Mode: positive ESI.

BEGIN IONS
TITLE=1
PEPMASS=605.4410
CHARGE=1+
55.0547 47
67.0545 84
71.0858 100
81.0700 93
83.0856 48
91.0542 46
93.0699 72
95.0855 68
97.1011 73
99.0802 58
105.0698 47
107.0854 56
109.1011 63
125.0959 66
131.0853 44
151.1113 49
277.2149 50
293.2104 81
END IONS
Ion formula C36H61O7+; adduct and structure open. Estimated probability 0.93. RT = 7.1 min.
Peak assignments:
  m/z 293.2104 C18H29O3+
  m/z 151.1113 C10H15O+
  m/z 131.0853 C10H11+
  m/z 125.0959 C8H13O+
  m/z 109.1011 C8H13+
  m/z 107.0854 C8H11+
  m/z 105.0698 C8H9+
  m/z 99.0802 C6H11O+
  m/z 97.1011 C7H13+
  m/z 95.0855 C7H11+
  m/z 93.0699 C7H9+
  m/z 91.0542 C7H7+
  m/z 83.0856 C6H11+
  m/z 81.0700 C6H9+
  m/z 71.0858 C5H11+
  m/z 67.0545 C5H7+
  m/z 55.0547 C4H7+

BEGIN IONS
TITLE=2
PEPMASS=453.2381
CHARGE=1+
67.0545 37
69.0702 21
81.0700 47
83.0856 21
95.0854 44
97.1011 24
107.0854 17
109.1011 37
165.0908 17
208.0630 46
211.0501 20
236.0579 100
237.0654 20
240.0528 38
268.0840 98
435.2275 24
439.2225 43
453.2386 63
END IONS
Ion formula probably C26H33N2O5+. Estimated probability 0.67. RT = 7.3 min.
Peak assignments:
  m/z 453.2386 precursor
  m/z 439.2225 C25H31N2O5+ (loss of CH2)
  m/z 435.2275 C26H31N2O4+ (loss of H2O)
  m/z 268.0840 C15H12N2O3+•
  m/z 240.0528 C13H8N2O3+•
  m/z 237.0654 C14H9N2O2+
  m/z 236.0579 C14H8N2O2+•
  m/z 211.0501 C12H7N2O2+
  m/z 208.0630 C13H8N2O+•
  m/z 165.0908 C10H13O2+
  m/z 109.1011 C8H13+
  m/z 107.0854 C8H11+
  m/z 97.1011 C7H13+
  m/z 95.0854 C7H11+
  m/z 83.0856 C6H11+
  m/z 81.0700 C6H9+
  m/z 69.0702 C5H9+
  m/z 67.0545 C5H7+

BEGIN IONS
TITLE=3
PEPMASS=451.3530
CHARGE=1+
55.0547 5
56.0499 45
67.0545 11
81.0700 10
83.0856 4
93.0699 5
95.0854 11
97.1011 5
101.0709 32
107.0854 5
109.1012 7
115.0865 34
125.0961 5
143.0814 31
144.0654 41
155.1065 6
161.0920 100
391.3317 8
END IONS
C26H47N2O4+; most likely C26H46N2O4 as [M+H]+. No structure assigned. Class: Carboxylic acids and derivatives. Estimated probability 0.90. RT = 7.3 min.
Peak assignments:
  m/z 391.3317 C24H43N2O2+ (loss of C2H4O2)
  m/z 161.0920 C6H13N2O3+
  m/z 155.1065 C9H15O2+
  m/z 144.0654 C6H10NO3+
  m/z 143.0814 C6H11N2O2+
  m/z 125.0961 C8H13O+
  m/z 115.0865 C5H11N2O+
  m/z 109.1012 C8H13+
  m/z 107.0854 C8H11+
  m/z 101.0709 C4H9N2O+
  m/z 97.1011 C7H13+
  m/z 95.0854 C7H11+
  m/z 93.0699 C7H9+
  m/z 83.0856 C6H11+
  m/z 81.0700 C6H9+
  m/z 67.0545 C5H7+
  m/z 56.0499 C3H6N+
  m/z 55.0547 C4H7+
Candidates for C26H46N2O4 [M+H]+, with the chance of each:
  CCCCCC=CCC=CCCCCCCCCCC(=O)NC(CCNC(C)=O)C(=O)O (in silico): 0.06
  CCCCCC=CCC=CCCCCCCCCC(=O)NC(CCCNC(C)=O)C(=O)O (in silico): 0.04
  not listed: 0.90

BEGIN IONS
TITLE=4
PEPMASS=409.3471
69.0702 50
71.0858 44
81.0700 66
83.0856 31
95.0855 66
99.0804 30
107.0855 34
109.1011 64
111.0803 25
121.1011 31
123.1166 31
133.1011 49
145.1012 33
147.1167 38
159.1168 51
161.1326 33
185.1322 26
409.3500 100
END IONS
Unassigned. RT = 7.3 min

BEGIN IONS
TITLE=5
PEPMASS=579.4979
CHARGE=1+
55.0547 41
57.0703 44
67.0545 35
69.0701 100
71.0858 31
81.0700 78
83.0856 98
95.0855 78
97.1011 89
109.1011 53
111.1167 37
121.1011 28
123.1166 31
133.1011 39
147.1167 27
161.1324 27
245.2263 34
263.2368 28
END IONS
Ion formula C36H67O5+; adduct and structure open. This ion alone may not settle the call. Estimated probability 0.90. RT = 7.3 min.
Peak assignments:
  m/z 263.2368 C18H31O+
  m/z 245.2263 C18H29+
  m/z 161.1324 C12H17+
  m/z 147.1167 C11H15+
  m/z 123.1166 C9H15+
  m/z 111.1167 C8H15+
  m/z 109.1011 C8H13+
  m/z 97.1011 C7H13+
  m/z 95.0855 C7H11+
  m/z 83.0856 C6H11+
  m/z 81.0700 C6H9+
  m/z 71.0858 C5H11+
  m/z 69.0701 C5H9+
  m/z 67.0545 C5H7+
  m/z 57.0703 C4H9+
  m/z 55.0547 C4H7+

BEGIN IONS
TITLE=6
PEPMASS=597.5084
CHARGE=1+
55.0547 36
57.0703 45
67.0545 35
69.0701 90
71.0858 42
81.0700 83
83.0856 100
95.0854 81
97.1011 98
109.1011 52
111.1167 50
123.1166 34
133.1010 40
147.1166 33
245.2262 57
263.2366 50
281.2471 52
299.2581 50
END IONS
Ion formula C36H69O6+; adduct and structure open. Class: Fatty Acyls. Estimated probability 0.92. RT = 7.3 min.
Peak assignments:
  m/z 299.2581 C18H35O3+
  m/z 281.2471 C18H33O2+
  m/z 263.2366 C18H31O+
  m/z 245.2262 C18H29+
  m/z 147.1166 C11H15+
  m/z 123.1166 C9H15+
  m/z 111.1167 C8H15+
  m/z 109.1011 C8H13+
  m/z 97.1011 C7H13+
  m/z 95.0854 C7H11+
  m/z 83.0856 C6H11+
  m/z 81.0700 C6H9+
  m/z 71.0858 C5H11+
  m/z 69.0701 C5H9+
  m/z 67.0545 C5H7+
  m/z 57.0703 C4H9+
  m/z 55.0547 C4H7+

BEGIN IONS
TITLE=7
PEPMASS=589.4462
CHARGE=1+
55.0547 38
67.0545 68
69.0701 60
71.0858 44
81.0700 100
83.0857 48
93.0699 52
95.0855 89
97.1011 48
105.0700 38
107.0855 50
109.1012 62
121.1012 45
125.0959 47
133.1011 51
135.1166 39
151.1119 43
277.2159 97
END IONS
Ion formula C36H61O6+; adduct and structure open. Estimated probability 0.99. RT = 7.3 min.
Peak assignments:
  m/z 277.2159 C18H29O2+
  m/z 151.1119 C10H15O+
  m/z 125.0959 C8H13O+
  m/z 109.1012 C8H13+
  m/z 107.0855 C8H11+
  m/z 105.0700 C8H9+
  m/z 97.1011 C7H13+
  m/z 95.0855 C7H11+
  m/z 93.0699 C7H9+
  m/z 83.0857 C6H11+
  m/z 81.0700 C6H9+
  m/z 71.0858 C5H11+
  m/z 69.0701 C5H9+
  m/z 67.0545 C5H7+
  m/z 55.0547 C4H7+

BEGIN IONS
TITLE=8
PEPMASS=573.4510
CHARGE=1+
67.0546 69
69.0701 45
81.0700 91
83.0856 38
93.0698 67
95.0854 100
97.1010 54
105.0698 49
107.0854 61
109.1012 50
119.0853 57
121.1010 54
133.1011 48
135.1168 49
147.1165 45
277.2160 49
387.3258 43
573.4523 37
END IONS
Ion formula probably C36H61O5+. This ion alone may not settle the call. Estimated probability 0.52. RT = 7.6 min.
Peak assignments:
  m/z 573.4523 precursor
  m/z 387.3258 C26H43O2+
  m/z 277.2160 C18H29O2+
  m/z 147.1165 C11H15+
  m/z 119.0853 C9H11+
  m/z 109.1012 C8H13+
  m/z 107.0854 C8H11+
  m/z 105.0698 C8H9+
  m/z 97.1010 C7H13+
  m/z 95.0854 C7H11+
  m/z 93.0698 C7H9+
  m/z 83.0856 C6H11+
  m/z 81.0700 C6H9+
  m/z 69.0701 C5H9+
  m/z 67.0546 C5H7+

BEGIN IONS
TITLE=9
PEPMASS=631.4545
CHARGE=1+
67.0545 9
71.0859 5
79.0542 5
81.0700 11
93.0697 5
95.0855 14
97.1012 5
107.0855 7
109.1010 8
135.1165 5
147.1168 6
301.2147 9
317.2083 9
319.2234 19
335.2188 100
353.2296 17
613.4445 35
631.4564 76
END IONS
C36H64NaO7+; most likely C36H64O7 as [M+Na]+. No structure assigned. Estimated probability 0.93. RT = 7.6 min.
Peak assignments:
  m/z 631.4564 precursor
  m/z 613.4445 C36H62NaO6+ (loss of H2O)
  m/z 353.2296 C18H34NaO5+
  m/z 335.2188 C18H32NaO4+
  m/z 319.2234 C18H32NaO3+
  m/z 317.2083 C18H30NaO3+
  m/z 147.1168 C11H15+
  m/z 109.1010 C8H13+
  m/z 107.0855 C8H11+
  m/z 97.1012 C7H13+
  m/z 95.0855 C7H11+
  m/z 93.0697 C7H9+
  m/z 81.0700 C6H9+
  m/z 79.0542 C6H7+
  m/z 71.0859 C5H11+
  m/z 67.0545 C5H7+

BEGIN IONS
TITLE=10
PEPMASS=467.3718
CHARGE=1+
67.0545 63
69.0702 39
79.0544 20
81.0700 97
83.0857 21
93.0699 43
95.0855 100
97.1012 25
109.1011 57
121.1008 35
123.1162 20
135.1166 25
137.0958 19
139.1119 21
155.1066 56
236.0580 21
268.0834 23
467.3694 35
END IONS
Ion formula C28H51O5+; adduct and structure open. Estimated probability 0.99. RT = 7.6 min.
Peak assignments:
  m/z 467.3694 precursor
  m/z 155.1066 C9H15O2+
  m/z 139.1119 C9H15O+
  m/z 137.0958 C9H13O+
  m/z 123.1162 C9H15+
  m/z 109.1011 C8H13+
  m/z 97.1012 C7H13+
  m/z 95.0855 C7H11+
  m/z 93.0699 C7H9+
  m/z 83.0857 C6H11+
  m/z 81.0700 C6H9+
  m/z 79.0544 C6H7+
  m/z 69.0702 C5H9+
  m/z 67.0545 C5H7+

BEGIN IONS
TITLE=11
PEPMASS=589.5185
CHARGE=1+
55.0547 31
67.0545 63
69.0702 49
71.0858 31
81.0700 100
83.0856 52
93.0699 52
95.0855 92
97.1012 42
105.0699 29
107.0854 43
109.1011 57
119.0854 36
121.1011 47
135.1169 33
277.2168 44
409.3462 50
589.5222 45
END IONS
Ion formula probably C38H69O4+. Estimated probability 0.80. RT = 7.6 min.
Peak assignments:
  m/z 589.5222 precursor
  m/z 277.2168 C18H29O2+
  m/z 119.0854 C9H11+
  m/z 109.1011 C8H13+
  m/z 107.0854 C8H11+
  m/z 105.0699 C8H9+
  m/z 97.1012 C7H13+
  m/z 95.0855 C7H11+
  m/z 93.0699 C7H9+
  m/z 83.0856 C6H11+
  m/z 81.0700 C6H9+
  m/z 71.0858 C5H11+
  m/z 69.0702 C5H9+
  m/z 67.0545 C5H7+
  m/z 55.0547 C4H7+

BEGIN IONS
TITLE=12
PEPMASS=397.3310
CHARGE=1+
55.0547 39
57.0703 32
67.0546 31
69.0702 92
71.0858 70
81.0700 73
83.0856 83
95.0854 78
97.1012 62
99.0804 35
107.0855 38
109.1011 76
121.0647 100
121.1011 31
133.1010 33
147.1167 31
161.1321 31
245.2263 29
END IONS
Level 3: related to MG 16:1, with +C5H8 (+68.0626 Da). That gives C24H44O4 ([M+H]+). Treat the relationship as a lead only. RT = 7.8 min.
Peak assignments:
  m/z 161.1321 C12H17+
  m/z 147.1167 C11H15+
  m/z 109.1011 C8H13+
  m/z 107.0855 C8H11+
  m/z 97.1012 C7H13+
  m/z 95.0854 C7H11+
  m/z 83.0856 C6H11+
  m/z 81.0700 C6H9+
  m/z 71.0858 C5H11+
  m/z 69.0702 C5H9+
  m/z 67.0546 C5H7+
  m/z 57.0703 C4H9+
  m/z 55.0547 C4H7+

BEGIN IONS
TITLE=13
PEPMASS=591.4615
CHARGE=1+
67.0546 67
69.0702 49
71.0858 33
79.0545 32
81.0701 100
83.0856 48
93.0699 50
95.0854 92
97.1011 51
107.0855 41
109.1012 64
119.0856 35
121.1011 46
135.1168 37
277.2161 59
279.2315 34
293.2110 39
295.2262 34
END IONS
Ion formula C36H63O6+; adduct and structure open. Estimated probability 0.99. RT = 7.9 min.
Peak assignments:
  m/z 295.2262 C18H31O3+
  m/z 293.2110 C18H29O3+
  m/z 279.2315 C18H31O2+
  m/z 277.2161 C18H29O2+
  m/z 119.0856 C9H11+
  m/z 109.1012 C8H13+
  m/z 107.0855 C8H11+
  m/z 97.1011 C7H13+
  m/z 95.0854 C7H11+
  m/z 93.0699 C7H9+
  m/z 83.0856 C6H11+
  m/z 81.0701 C6H9+
  m/z 79.0545 C6H7+
  m/z 71.0858 C5H11+
  m/z 69.0702 C5H9+
  m/z 67.0546 C5H7+

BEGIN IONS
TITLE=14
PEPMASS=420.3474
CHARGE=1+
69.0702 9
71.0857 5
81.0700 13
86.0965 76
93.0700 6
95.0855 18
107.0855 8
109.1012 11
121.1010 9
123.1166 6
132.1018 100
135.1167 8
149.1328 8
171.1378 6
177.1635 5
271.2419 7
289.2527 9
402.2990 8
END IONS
C26H46NO3+; most likely C26H45NO3 as [M+H]+. No structure assigned. Class: Carboxylic acids and derivatives. Estimated probability 0.97. RT = 8.0 min.
Peak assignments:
  m/z 289.2527 C20H33O+
  m/z 271.2419 C20H31+
  m/z 177.1635 C13H21+
  m/z 171.1378 C10H19O2+
  m/z 149.1328 C11H17+
  m/z 132.1018 C6H14NO2+
  m/z 123.1166 C9H15+
  m/z 109.1012 C8H13+
  m/z 107.0855 C8H11+
  m/z 95.0855 C7H11+
  m/z 93.0700 C7H9+
  m/z 86.0965 C5H12N+
  m/z 81.0700 C6H9+
  m/z 71.0857 C5H11+
  m/z 69.0702 C5H9+

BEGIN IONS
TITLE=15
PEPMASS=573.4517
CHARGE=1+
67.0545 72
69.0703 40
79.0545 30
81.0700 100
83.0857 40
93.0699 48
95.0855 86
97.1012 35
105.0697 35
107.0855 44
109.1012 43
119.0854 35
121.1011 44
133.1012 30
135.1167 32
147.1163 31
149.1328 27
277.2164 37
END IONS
Ion formula C36H61O5+; adduct and structure open. This ion alone may not settle the call. Estimated probability 0.94. RT = 8.0 min.
Peak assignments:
  m/z 277.2164 C18H29O2+
  m/z 149.1328 C11H17+
  m/z 147.1163 C11H15+
  m/z 119.0854 C9H11+
  m/z 109.1012 C8H13+
  m/z 107.0855 C8H11+
  m/z 105.0697 C8H9+
  m/z 97.1012 C7H13+
  m/z 95.0855 C7H11+
  m/z 93.0699 C7H9+
  m/z 83.0857 C6H11+
  m/z 81.0700 C6H9+
  m/z 79.0545 C6H7+
  m/z 69.0703 C5H9+
  m/z 67.0545 C5H7+

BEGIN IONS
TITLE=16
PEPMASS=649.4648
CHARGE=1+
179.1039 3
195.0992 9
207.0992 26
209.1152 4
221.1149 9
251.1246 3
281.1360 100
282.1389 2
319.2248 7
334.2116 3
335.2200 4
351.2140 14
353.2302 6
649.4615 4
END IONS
C36H66NaO8+; most likely C36H66O8 as [M+Na]+. No structure assigned. Class: Fatty Acyls. Estimated probability 0.92. RT = 8.1 min.
Peak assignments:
  m/z 649.4615 precursor
  m/z 353.2302 C18H34NaO5+
  m/z 351.2140 C18H32NaO5+
  m/z 319.2248 C18H32NaO3+
  m/z 281.1360 C13H22NaO5+
  m/z 221.1149 C11H18NaO3+
  m/z 207.0992 C10H16NaO3+
  m/z 195.0992 C9H16NaO3+
Candidates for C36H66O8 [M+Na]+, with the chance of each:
  CCCCCC=CCC(O)C(O)CCCCCCCC(=O)OOOC(=O)CCCCCCCC=CCC(O)CCCCCC (in silico): 0.10
  not listed: 0.90

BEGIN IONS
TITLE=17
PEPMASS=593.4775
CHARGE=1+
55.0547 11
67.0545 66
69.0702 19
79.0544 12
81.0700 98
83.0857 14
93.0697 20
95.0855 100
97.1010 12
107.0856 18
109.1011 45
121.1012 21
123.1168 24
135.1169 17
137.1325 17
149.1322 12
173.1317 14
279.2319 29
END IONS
Ion formula C36H65O6+; adduct and structure open. Estimated probability 0.99. RT = 8.1 min.
Peak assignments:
  m/z 279.2319 C18H31O2+
  m/z 173.1317 C13H17+
  m/z 149.1322 C11H17+
  m/z 137.1325 C10H17+
  m/z 123.1168 C9H15+
  m/z 109.1011 C8H13+
  m/z 107.0856 C8H11+
  m/z 97.1010 C7H13+
  m/z 95.0855 C7H11+
  m/z 93.0697 C7H9+
  m/z 83.0857 C6H11+
  m/z 81.0700 C6H9+
  m/z 79.0544 C6H7+
  m/z 69.0702 C5H9+
  m/z 67.0545 C5H7+
  m/z 55.0547 C4H7+

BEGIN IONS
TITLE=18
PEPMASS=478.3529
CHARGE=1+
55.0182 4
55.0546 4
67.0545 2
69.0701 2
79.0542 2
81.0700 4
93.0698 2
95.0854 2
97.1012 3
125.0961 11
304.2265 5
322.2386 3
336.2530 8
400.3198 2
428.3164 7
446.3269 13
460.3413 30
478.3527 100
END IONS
Ion formula C28H48NO5+; adduct and structure open. Estimated probability 0.99. RT = 8.1 min.
Peak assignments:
  m/z 478.3527 precursor
  m/z 460.3413 C28H46NO4+ (loss of H2O)
  m/z 446.3269 C27H44NO4+ (loss of CH4O)
  m/z 428.3164 C27H42NO3+ (loss of CH6O2)
  m/z 400.3198 C26H42NO2+ (loss of C2H6O3)
  m/z 336.2530 C20H34NO3+
  m/z 322.2386 C19H32NO3+
  m/z 304.2265 C19H30NO2+
  m/z 125.0961 C8H13O+
  m/z 97.1012 C7H13+
  m/z 95.0854 C7H11+
  m/z 93.0698 C7H9+
  m/z 81.0700 C6H9+
  m/z 79.0542 C6H7+
  m/z 69.0701 C5H9+
  m/z 67.0545 C5H7+
  m/z 55.0546 C4H7+
  m/z 55.0182 C3H3O+

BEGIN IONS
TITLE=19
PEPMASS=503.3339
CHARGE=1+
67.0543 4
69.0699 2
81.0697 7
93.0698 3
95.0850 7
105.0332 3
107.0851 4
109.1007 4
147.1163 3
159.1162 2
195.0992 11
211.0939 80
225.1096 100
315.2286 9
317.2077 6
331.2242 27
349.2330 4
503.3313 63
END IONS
C28H48NaO6+; most likely C28H48O6 as [M+Na]+. No structure assigned. Class: Fatty Acyls. Estimated probability 0.92. RT = 8.2 min.
Peak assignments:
  m/z 503.3313 precursor
  m/z 331.2242 C19H32NaO3+
  m/z 317.2077 C18H30NaO3+
  m/z 315.2286 C19H32NaO2+
  m/z 225.1096 C10H18NaO4+
  m/z 211.0939 C9H16NaO4+
  m/z 195.0992 C9H16NaO3+
  m/z 107.0851 C8H11+
  m/z 95.0850 C7H11+
  m/z 81.0697 C6H9+

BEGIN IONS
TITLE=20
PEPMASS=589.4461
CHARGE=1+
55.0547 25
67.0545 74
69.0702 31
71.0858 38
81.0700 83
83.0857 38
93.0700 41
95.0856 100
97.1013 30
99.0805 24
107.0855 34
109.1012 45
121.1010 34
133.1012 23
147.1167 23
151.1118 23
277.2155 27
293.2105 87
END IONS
Ion formula C36H61O6+; adduct and structure open. Estimated probability 0.99. RT = 8.3 min.
Peak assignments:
  m/z 293.2105 C18H29O3+
  m/z 277.2155 C18H29O2+
  m/z 151.1118 C10H15O+
  m/z 147.1167 C11H15+
  m/z 109.1012 C8H13+
  m/z 107.0855 C8H11+
  m/z 99.0805 C6H11O+
  m/z 97.1013 C7H13+
  m/z 95.0856 C7H11+
  m/z 93.0700 C7H9+
  m/z 83.0857 C6H11+
  m/z 81.0700 C6H9+
  m/z 71.0858 C5H11+
  m/z 69.0702 C5H9+
  m/z 67.0545 C5H7+
  m/z 55.0547 C4H7+

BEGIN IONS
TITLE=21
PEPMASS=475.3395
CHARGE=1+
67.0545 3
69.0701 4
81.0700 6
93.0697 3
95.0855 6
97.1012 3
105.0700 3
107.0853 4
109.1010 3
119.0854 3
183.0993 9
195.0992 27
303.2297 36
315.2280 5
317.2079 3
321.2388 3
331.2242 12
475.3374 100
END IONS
C27H48NaO5+; most likely C27H48O5 as [M+Na]+. No structure assigned. Estimated probability 0.92. RT = 8.3 min.
Peak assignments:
  m/z 475.3374 precursor
  m/z 331.2242 C19H32NaO3+
  m/z 321.2388 C18H34NaO3+
  m/z 317.2079 C18H30NaO3+
  m/z 303.2297 C18H32NaO2+
  m/z 195.0992 C9H16NaO3+
  m/z 183.0993 C8H16NaO3+
  m/z 119.0854 C9H11+
  m/z 109.1010 C8H13+
  m/z 107.0853 C8H11+
  m/z 105.0700 C8H9+
  m/z 97.1012 C7H13+
  m/z 95.0855 C7H11+
  m/z 93.0697 C7H9+
  m/z 81.0700 C6H9+
  m/z 69.0701 C5H9+
  m/z 67.0545 C5H7+

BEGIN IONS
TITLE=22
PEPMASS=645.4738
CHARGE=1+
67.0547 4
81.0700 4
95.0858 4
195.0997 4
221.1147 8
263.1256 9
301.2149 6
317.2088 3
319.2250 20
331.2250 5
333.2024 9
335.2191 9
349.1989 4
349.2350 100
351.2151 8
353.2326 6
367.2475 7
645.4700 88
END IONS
No confident match or formula. RT = 8.3 min

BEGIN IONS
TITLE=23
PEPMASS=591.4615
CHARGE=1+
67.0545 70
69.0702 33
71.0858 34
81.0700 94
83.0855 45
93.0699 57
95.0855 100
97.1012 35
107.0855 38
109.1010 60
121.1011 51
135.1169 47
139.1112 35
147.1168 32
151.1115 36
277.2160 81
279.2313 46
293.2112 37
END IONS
Ion formula C36H63O6+; adduct and structure open. Estimated probability 0.99. RT = 8.3 min.
Peak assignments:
  m/z 293.2112 C18H29O3+
  m/z 279.2313 C18H31O2+
  m/z 277.2160 C18H29O2+
  m/z 151.1115 C10H15O+
  m/z 147.1168 C11H15+
  m/z 139.1112 C9H15O+
  m/z 109.1010 C8H13+
  m/z 107.0855 C8H11+
  m/z 97.1012 C7H13+
  m/z 95.0855 C7H11+
  m/z 93.0699 C7H9+
  m/z 83.0855 C6H11+
  m/z 81.0700 C6H9+
  m/z 71.0858 C5H11+
  m/z 69.0702 C5H9+
  m/z 67.0545 C5H7+

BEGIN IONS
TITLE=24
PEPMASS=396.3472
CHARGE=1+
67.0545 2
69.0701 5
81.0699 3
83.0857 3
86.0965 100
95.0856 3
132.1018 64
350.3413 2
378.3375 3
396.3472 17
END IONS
Lipid FA 18:1 amide of leucine (C24H45NO3, [M+H]+), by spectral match. Belongs to N-acyl amide. RT = 8.3 min.
Peak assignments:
  m/z 396.3472 precursor
  m/z 132.1018 C6H14NO2+
  m/z 95.0856 C7H11+
  m/z 86.0965 C5H12N+
  m/z 83.0857 C6H11+
  m/z 81.0699 C6H9+
  m/z 69.0701 C5H9+
  m/z 67.0545 C5H7+

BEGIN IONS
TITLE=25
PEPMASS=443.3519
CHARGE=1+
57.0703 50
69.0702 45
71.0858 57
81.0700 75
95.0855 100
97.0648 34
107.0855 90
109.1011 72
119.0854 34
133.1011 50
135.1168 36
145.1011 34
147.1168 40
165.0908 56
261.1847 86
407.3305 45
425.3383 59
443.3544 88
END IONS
No annotation. RT = 8.4 min

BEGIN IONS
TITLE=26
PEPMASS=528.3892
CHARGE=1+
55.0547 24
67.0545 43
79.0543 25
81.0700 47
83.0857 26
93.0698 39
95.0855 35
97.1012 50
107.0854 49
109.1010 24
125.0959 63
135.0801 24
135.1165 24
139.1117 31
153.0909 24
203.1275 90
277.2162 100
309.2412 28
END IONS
C29H54NO7+; most likely C29H50O7 as [M+NH4]+. No structure assigned. Class: Fatty Acyls. Estimated probability 0.92. RT = 8.5 min.
Peak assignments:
  m/z 309.2412 C19H33O3+
  m/z 277.2162 C18H29O2+
  m/z 203.1275 C10H19O4+
  m/z 153.0909 C9H13O2+
  m/z 139.1117 C9H15O+
  m/z 135.0801 C9H11O+
  m/z 125.0959 C8H13O+
  m/z 109.1010 C8H13+
  m/z 107.0854 C8H11+
  m/z 97.1012 C7H13+
  m/z 95.0855 C7H11+
  m/z 93.0698 C7H9+
  m/z 83.0857 C6H11+
  m/z 81.0700 C6H9+
  m/z 79.0543 C6H7+
  m/z 67.0545 C5H7+
  m/z 55.0547 C4H7+

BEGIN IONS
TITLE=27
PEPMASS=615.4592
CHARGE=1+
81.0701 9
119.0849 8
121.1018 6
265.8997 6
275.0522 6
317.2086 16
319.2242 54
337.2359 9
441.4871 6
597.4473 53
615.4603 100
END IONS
Ion formula C36H64NaO6+; adduct and structure open. Estimated probability 0.96. RT = 8.5 min.
Peak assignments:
  m/z 615.4603 precursor
  m/z 597.4473 C36H62NaO5+ (loss of H2O)
  m/z 319.2242 C18H32NaO3+
  m/z 317.2086 C18H30NaO3+
  m/z 119.0849 C9H11+
  m/z 81.0701 C6H9+

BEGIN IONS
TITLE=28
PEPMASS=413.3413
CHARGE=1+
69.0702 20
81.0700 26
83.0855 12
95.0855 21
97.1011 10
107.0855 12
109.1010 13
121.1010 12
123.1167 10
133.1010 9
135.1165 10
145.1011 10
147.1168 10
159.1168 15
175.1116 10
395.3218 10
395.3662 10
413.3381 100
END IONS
Not annotated. RT = 8.6 min

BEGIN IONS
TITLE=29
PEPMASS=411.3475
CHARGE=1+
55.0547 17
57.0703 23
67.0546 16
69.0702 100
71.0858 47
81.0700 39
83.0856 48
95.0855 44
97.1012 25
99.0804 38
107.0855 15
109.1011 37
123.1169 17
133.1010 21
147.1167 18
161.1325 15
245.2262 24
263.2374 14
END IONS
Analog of MG 24:1; mass difference -30.0470, -C2H6. Formula C25H46O4, [M+H]+. The link is tentative. RT = 8.7 min.
Peak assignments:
  m/z 161.1325 C12H17+
  m/z 147.1167 C11H15+
  m/z 123.1169 C9H15+
  m/z 109.1011 C8H13+
  m/z 107.0855 C8H11+
  m/z 97.1012 C7H13+
  m/z 95.0855 C7H11+
  m/z 83.0856 C6H11+
  m/z 81.0700 C6H9+
  m/z 71.0858 C5H11+
  m/z 69.0702 C5H9+
  m/z 67.0546 C5H7+
  m/z 57.0703 C4H9+
  m/z 55.0547 C4H7+

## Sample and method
Source given for the study: environmental samples
Instrument: Q Exactive
Preparation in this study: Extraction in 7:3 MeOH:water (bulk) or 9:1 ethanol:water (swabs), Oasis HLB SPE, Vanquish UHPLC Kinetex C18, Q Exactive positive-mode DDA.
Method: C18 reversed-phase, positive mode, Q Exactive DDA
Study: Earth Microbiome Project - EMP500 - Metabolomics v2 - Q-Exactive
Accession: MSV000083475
